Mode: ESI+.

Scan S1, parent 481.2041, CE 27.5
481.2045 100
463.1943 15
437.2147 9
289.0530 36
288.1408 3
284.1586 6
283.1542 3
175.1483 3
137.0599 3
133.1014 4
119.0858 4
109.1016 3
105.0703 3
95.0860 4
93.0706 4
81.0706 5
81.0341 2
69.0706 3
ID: C22H34NaO10+; most likely C22H34O10 as [M+Na]+. No structure assigned.

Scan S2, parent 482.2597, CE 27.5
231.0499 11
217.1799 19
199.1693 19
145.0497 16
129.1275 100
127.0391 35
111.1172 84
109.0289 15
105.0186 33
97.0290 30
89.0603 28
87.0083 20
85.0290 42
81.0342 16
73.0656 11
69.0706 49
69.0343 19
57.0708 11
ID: C21H40NO11+; most likely C21H36O11 as [M+NH4]+. No structure assigned. Likely class: Fatty Acyls.

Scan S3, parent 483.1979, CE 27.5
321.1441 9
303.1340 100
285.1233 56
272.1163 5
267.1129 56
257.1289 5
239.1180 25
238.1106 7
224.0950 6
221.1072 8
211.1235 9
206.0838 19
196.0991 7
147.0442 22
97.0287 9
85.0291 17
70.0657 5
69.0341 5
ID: C22H31N2O10+; most likely C22H30N2O10 as [M+H]+. No structure assigned.

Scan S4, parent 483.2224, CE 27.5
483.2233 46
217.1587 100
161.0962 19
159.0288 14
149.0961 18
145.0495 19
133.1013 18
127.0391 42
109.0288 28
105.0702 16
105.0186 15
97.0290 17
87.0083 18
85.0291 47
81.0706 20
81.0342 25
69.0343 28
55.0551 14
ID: Ion formula C24H35O10+; adduct and structure open.

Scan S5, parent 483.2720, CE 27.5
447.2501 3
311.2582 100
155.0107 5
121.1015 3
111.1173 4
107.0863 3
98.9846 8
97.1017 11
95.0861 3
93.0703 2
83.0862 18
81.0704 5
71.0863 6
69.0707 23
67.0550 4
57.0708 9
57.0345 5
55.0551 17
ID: C22H44O9P+; most likely C22H43O9P as [M+H]+. No structure assigned. Likely class: Glycerophospholipids.

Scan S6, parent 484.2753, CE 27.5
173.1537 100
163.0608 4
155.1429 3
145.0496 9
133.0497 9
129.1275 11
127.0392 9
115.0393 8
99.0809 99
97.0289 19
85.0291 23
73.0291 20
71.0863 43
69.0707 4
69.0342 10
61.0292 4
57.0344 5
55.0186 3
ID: C21H42NO11+; most likely C21H38O11 as [M+NH4]+. No structure assigned. Likely class: Fatty Acyls.

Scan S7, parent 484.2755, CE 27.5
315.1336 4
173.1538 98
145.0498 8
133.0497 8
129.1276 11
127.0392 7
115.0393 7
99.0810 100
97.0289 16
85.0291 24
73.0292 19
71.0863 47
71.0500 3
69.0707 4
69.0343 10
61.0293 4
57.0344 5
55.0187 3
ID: C21H42NO11+; most likely C21H38O11 as [M+NH4]+. No structure assigned. Likely class: Fatty Acyls.

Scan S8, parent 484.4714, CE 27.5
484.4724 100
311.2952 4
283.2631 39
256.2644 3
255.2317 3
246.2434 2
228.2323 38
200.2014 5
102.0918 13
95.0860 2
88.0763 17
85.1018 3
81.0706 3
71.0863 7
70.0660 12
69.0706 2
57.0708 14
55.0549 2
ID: Ion formula C30H62NO3+; adduct and structure open.

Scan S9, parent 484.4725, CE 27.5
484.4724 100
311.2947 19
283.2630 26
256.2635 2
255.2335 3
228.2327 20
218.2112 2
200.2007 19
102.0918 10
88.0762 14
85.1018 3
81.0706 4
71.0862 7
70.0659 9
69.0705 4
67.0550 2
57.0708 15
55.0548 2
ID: Ion formula C30H62NO3+; adduct and structure open.

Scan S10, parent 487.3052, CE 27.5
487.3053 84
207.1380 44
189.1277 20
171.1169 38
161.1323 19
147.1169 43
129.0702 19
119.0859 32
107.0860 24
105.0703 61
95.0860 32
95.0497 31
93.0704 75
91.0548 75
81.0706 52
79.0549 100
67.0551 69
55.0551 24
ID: Ion formula C29H43O6+; adduct and structure open.

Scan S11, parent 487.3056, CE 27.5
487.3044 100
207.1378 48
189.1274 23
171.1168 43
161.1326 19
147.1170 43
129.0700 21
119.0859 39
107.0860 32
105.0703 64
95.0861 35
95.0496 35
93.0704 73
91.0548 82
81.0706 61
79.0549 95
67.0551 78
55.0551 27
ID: Ion formula C29H43O6+; adduct and structure open.

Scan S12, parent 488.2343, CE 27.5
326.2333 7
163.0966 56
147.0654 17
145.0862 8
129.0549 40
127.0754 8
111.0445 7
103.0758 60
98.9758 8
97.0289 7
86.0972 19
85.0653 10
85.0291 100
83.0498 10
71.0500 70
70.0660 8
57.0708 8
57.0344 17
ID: C19H38NO13+; most likely C19H34O13 as [M+NH4]+. No structure assigned.

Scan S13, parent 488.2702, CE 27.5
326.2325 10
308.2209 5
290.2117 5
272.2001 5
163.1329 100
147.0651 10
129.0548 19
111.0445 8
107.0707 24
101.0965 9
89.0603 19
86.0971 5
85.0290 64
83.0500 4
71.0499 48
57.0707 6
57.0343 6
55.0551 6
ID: C20H42NO12+; most likely C20H38O12 as [M+NH4]+. No structure assigned. Likely class: Organooxygen compounds.

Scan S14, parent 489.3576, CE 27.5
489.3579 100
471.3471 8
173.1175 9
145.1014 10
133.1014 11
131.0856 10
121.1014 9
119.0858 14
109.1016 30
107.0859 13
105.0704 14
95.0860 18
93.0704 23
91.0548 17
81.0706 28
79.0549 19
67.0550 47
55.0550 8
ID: Ion formula C30H49O5+; adduct and structure open.

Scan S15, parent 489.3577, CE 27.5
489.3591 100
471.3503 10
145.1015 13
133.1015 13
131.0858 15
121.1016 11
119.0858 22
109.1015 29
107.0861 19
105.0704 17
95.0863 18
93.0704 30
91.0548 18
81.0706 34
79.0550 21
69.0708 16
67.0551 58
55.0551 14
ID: Ion formula C30H49O5+; adduct and structure open.

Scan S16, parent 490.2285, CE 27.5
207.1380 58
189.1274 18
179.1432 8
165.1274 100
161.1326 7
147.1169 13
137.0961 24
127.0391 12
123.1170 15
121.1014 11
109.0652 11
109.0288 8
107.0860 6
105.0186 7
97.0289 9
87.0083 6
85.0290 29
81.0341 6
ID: C22H36NO11+; most likely C22H32O11 as [M+NH4]+. No structure assigned.

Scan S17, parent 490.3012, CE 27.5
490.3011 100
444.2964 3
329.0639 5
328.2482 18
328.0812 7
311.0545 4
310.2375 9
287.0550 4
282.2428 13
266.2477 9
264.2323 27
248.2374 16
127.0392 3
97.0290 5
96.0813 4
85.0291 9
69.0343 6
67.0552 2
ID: Ion formula C24H44NO9+; adduct and structure open.

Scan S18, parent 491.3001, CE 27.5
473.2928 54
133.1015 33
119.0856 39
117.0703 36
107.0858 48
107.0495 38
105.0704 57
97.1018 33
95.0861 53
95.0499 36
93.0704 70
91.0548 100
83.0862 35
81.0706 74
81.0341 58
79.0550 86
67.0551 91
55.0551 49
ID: Ion formula C28H43O7+; adduct and structure open.

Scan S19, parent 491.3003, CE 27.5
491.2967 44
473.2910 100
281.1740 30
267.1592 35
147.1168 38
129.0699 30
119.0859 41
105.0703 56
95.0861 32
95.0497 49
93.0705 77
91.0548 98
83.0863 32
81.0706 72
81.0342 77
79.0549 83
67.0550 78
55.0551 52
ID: Ion formula C28H43O7+; adduct and structure open.

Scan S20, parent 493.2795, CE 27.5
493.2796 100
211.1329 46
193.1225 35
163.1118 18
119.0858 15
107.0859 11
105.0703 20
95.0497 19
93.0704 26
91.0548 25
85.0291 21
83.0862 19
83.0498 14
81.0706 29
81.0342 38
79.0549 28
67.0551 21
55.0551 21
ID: Best ion formula, uncertain: C27H41O8+.

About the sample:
Organism listed for the study: Causonis japonica
MS platform: Q Exactive
Study: Reference metabolome of Causonis japonica, several tissues, redundant spectra removed
